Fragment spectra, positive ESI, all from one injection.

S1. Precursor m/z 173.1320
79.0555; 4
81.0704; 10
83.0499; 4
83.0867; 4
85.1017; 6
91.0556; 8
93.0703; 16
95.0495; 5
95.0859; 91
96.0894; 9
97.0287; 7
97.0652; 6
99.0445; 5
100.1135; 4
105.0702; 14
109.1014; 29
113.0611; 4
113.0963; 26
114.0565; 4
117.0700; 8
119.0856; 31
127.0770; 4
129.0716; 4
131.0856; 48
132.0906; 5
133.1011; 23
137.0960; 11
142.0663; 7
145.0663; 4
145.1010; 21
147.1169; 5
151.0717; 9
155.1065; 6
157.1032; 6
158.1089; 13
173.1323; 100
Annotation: Composition C13H17+; not identified further. Confidence 0.99. RT = 2.6 min.
Assigned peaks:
81.0704: C6H9+ loss of C7H8
85.1017: C6H13+ loss of C7H4
93.0703: C7H9+ loss of C6H8
95.0859: C7H11+ loss of C6H6
105.0702: C8H9+ loss of C5H8
109.1014: C8H13+ loss of C5H4
117.0700: C9H9+ loss of C4H8
119.0856: C9H11+ loss of C4H6
131.0856: C10H11+ loss of C3H6
145.1010: C11H13+ loss of C2H4
147.1169: C11H15+ loss of C2H2
158.1089: C12H14+•
173.1323: C13H17+ precursor

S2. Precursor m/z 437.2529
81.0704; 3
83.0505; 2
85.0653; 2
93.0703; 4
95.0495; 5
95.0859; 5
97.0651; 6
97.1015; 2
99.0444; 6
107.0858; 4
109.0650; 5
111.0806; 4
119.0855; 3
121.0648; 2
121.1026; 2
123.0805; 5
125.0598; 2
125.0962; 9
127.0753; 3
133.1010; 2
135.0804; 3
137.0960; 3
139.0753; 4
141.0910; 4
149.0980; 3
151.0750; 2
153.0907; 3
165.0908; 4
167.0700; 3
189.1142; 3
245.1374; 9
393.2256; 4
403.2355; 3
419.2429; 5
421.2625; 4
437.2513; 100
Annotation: Ion C24H37O7+; neutral C24H36O7, RDBE 7; structure open. RT = 3.3 min.
Assigned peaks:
81.0704: C6H9+
85.0653: C5H9O+
93.0703: C7H9+
95.0495: C6H7O+
95.0859: C7H11+
97.0651: C6H9O+
97.1015: C7H13+
99.0444: C5H7O2+
107.0858: C8H11+
109.0650: C7H9O+
111.0806: C7H11O+
119.0855: C9H11+
121.0648: C8H9O+
125.0598: C7H9O2+
127.0753: C7H11O2+
137.0960: C9H13O+
139.0753: C8H11O2+
141.0910: C8H13O2+
151.0750: C9H11O2+
165.0908: C10H13O2+
167.0700: C9H11O3+
245.1374: C12H21O5+
393.2256: C22H33O6+ loss of C2H4O
419.2429: C24H35O6+ loss of H2O
437.2513: C24H37O7+ precursor

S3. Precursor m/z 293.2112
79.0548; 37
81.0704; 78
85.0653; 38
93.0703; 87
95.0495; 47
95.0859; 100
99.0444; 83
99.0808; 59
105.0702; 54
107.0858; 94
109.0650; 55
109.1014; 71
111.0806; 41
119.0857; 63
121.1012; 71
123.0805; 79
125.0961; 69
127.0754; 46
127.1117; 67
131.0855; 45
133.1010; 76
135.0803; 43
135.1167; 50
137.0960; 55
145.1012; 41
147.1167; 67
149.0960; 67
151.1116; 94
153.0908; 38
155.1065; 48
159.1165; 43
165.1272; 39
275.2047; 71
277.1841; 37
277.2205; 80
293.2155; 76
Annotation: No confident match or formula. RT = 3.9 min

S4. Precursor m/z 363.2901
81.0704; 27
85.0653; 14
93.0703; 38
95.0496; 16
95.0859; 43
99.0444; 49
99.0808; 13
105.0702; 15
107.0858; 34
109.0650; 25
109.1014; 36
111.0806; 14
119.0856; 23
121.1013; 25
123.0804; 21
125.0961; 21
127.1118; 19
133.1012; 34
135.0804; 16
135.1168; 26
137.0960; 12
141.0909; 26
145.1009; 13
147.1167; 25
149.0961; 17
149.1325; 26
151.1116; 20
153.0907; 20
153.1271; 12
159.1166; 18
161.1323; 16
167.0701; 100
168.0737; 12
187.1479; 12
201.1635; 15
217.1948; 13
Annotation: Tentative composition C23H39O3+. Confidence 0.77. RT = 4.2 min.
Assigned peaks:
81.0704: C6H9+
85.0653: C5H9O+
93.0703: C7H9+
95.0496: C6H7O+
95.0859: C7H11+
99.0444: C5H7O2+
99.0808: C6H11O+
105.0702: C8H9+
107.0858: C8H11+
109.0650: C7H9O+
109.1014: C8H13+
111.0806: C7H11O+
119.0856: C9H11+
127.1118: C8H15O+
135.1168: C10H15+
137.0960: C9H13O+
141.0909: C8H13O2+
145.1009: C11H13+
147.1167: C11H15+
149.1325: C11H17+
151.1116: C10H15O+
153.1271: C10H17O+
159.1166: C12H15+
161.1323: C12H17+
167.0701: C9H11O3+
187.1479: C14H19+
201.1635: C15H21+
217.1948: C16H25+

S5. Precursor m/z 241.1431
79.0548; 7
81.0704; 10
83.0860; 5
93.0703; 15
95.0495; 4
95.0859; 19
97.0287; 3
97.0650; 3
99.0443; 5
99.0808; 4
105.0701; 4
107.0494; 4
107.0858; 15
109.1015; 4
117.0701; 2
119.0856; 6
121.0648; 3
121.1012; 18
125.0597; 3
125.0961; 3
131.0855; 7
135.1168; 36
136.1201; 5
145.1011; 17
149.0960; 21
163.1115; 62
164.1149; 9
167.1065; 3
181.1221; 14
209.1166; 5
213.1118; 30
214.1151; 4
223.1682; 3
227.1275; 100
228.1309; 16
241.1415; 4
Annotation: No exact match. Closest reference: 6-Acetoxy-piliformic-acid, CC(=O)OCCCCCC=C(C(=O)O)C(C)C(=O)O ([M+H]+ 273.1333), shifted by -31.9898 (-O2). Formula C13H20O4, [M+H]+. The link is tentative. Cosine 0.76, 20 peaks. RT = 4.3 min.
Assigned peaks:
79.0548: C6H7+
93.0703: C7H9+
125.0597: C7H9O2+
131.0855: C10H11+
135.1168: C10H15+
145.1011: C11H13+ loss of C2H8O4
163.1115: C11H15O+ loss of C2H6O3
167.1065: C10H15O2+ loss of C3H6O2
181.1221: C11H17O2+ loss of C2H4O2
209.1166: C12H17O3+ loss of CH4O
213.1118: C11H17O4+ loss of C2H4
227.1275: C12H19O4+ loss of CH2
241.1415: C13H21O4+ precursor

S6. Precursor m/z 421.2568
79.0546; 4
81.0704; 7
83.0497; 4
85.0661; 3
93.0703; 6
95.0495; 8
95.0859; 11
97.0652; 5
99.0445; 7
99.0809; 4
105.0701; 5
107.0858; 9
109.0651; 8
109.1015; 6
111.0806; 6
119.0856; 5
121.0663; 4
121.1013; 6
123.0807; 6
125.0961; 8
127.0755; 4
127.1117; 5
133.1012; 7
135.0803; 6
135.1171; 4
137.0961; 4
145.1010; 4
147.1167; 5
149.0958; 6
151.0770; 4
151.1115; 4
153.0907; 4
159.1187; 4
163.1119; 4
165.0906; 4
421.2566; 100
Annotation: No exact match. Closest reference: 5-[5-(acetyloxymethyl)-1,2,4a-trimethyl-7-oxo-3,4,8,8a-tetrahydro-2H-naphthalen-1-yl]-3-methylpentanoic acid, CC(=O)OCC1=CC(=O)CC2C1(C)CCC(C)C2(C)CCC(C)CC(=O)O ([M+H]+ 379.2479), shifted by +42.0106 (+C2H2O). Likely C24H36O6, observed as [M+H]+. Treat the relationship as a lead only. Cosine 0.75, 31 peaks. RT = 4.6 min.
Assigned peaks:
79.0546: C6H7+
81.0704: C6H9+
93.0703: C7H9+
95.0495: C6H7O+
95.0859: C7H11+
97.0652: C6H9O+
99.0445: C5H7O2+
105.0701: C8H9+
107.0858: C8H11+
109.0651: C7H9O+
109.1015: C8H13+
111.0806: C7H11O+
119.0856: C9H11+
127.0755: C7H11O2+
135.1171: C10H15+
137.0961: C9H13O+
145.1010: C11H13+
147.1167: C11H15+
151.1115: C10H15O+
163.1119: C11H15O+
165.0906: C10H13O2+
421.2566: C24H37O6+ precursor

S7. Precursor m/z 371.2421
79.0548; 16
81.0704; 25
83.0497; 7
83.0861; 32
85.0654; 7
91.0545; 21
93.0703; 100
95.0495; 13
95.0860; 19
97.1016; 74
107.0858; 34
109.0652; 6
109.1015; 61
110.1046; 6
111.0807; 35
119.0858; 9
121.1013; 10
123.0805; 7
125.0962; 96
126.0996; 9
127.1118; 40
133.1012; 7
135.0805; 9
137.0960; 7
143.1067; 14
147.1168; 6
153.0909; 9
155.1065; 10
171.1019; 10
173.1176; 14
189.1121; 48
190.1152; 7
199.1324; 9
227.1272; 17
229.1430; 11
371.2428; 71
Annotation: Tentative composition C20H35O6+. Confidence 0.88. RT = 5.0 min.
Assigned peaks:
79.0548: C6H7+
81.0704: C6H9+
83.0497: C5H7O+
83.0861: C6H11+
85.0654: C5H9O+
91.0545: C7H7+
93.0703: C7H9+
95.0495: C6H7O+
95.0860: C7H11+
97.1016: C7H13+
107.0858: C8H11+
109.0652: C7H9O+
109.1015: C8H13+
111.0807: C7H11O+
119.0858: C9H11+
127.1118: C8H15O+
137.0960: C9H13O+
143.1067: C8H15O2+
147.1168: C11H15+
155.1065: C9H15O2+
171.1019: C9H15O3+
173.1176: C9H17O3+
189.1121: C9H17O4+
199.1324: C11H19O3+
227.1272: C12H19O4+
229.1430: C12H21O4+
371.2428: C20H35O6+ precursor

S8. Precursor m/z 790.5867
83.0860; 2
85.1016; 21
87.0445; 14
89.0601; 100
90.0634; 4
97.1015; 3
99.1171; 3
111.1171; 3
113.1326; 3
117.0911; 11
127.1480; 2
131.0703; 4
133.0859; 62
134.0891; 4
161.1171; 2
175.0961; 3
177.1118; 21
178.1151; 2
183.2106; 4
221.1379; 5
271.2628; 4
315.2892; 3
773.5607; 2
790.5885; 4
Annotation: Ion C39H84NO14+, likely [M+NH4]+ of C39H80O14; structure open. Confidence 0.90. RT = 5.5 min.
Assigned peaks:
85.1016: C6H13+
87.0445: C4H7O2+
89.0601: C4H9O2+
117.0911: C6H13O2+
131.0703: C6H11O3+
177.1118: C8H17O4+
183.2106: C13H27+
221.1379: C10H21O5+
790.5885: C39H84NO14+ precursor
Structure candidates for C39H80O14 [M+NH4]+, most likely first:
CCCCCCCCCCCCCOCCOCCOCCOCCOCCOCCOCCOCCOCCOCCOCCOCCOCCO, p=0.37
CC(C)CCCCCCCCCCOCCOCCOCCOCCOCCOCCOCCOCCOCCOCCOCCOCCOCCO, p=0.06
not listed, p=0.57

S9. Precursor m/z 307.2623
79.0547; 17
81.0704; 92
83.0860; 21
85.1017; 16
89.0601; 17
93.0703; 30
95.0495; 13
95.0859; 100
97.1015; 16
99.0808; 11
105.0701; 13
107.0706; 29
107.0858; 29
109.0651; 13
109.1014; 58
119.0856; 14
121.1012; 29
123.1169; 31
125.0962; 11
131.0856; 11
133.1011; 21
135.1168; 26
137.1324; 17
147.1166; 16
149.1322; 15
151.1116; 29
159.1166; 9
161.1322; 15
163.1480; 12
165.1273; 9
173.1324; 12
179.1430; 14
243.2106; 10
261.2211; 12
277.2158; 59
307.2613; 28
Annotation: Level 3: C20H34O2 | [M+H]+ | FA 18:3 ethyl ester or isomer. Ambiguous: FA 20:3 fits too. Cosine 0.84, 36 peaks. RT = 5.6 min.
Assigned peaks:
79.0547: C6H7+
81.0704: C6H9+
83.0860: C6H11+
93.0703: C7H9+
95.0859: C7H11+
97.1015: C7H13+
105.0701: C8H9+
107.0858: C8H11+
109.1014: C8H13+
119.0856: C9H11+
123.1169: C9H15+
131.0856: C10H11+
135.1168: C10H15+
137.1324: C10H17+
147.1166: C11H15+
149.1322: C11H17+
151.1116: C10H15O+
159.1166: C12H15+
161.1322: C12H17+
163.1480: C12H19+
165.1273: C11H17O+
179.1430: C12H19O+
243.2106: C18H27+ loss of C2H8O2
261.2211: C18H29O+ loss of C2H6O
307.2613: C20H35O2+ precursor

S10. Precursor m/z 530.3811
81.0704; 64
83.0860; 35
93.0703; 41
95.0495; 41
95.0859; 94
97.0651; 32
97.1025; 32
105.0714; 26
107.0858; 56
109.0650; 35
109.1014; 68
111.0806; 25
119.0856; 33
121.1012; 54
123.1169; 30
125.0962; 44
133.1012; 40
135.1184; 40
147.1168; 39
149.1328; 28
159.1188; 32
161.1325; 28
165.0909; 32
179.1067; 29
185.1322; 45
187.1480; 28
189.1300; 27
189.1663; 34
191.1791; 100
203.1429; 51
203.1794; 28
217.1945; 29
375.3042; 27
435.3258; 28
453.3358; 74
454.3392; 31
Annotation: Composition C32H52NO5+; not identified further. Confidence 0.98. RT = 5.8 min.
Assigned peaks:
81.0704: C6H9+
83.0860: C6H11+
93.0703: C7H9+
95.0495: C6H7O+
95.0859: C7H11+
97.0651: C6H9O+
107.0858: C8H11+
109.0650: C7H9O+
109.1014: C8H13+
111.0806: C7H11O+
119.0856: C9H11+
123.1169: C9H15+
147.1168: C11H15+
149.1328: C11H17+
161.1325: C12H17+
165.0909: C10H13O2+
179.1067: C11H15O2+
185.1322: C14H17+
187.1480: C14H19+
191.1791: C14H23+
203.1429: C14H19O+
203.1794: C15H23+
217.1945: C16H25+
435.3258: C30H43O2+ loss of C2H9NO3
453.3358: C30H45O3+ loss of C2H7NO2

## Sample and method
Listed for the study as a whole: Homo sapiens, environmental samples
Acquired on: Orbitrap (Q-Exactive)
Preparation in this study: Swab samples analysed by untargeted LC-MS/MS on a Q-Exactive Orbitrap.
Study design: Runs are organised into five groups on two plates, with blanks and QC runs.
Sample: material: swab
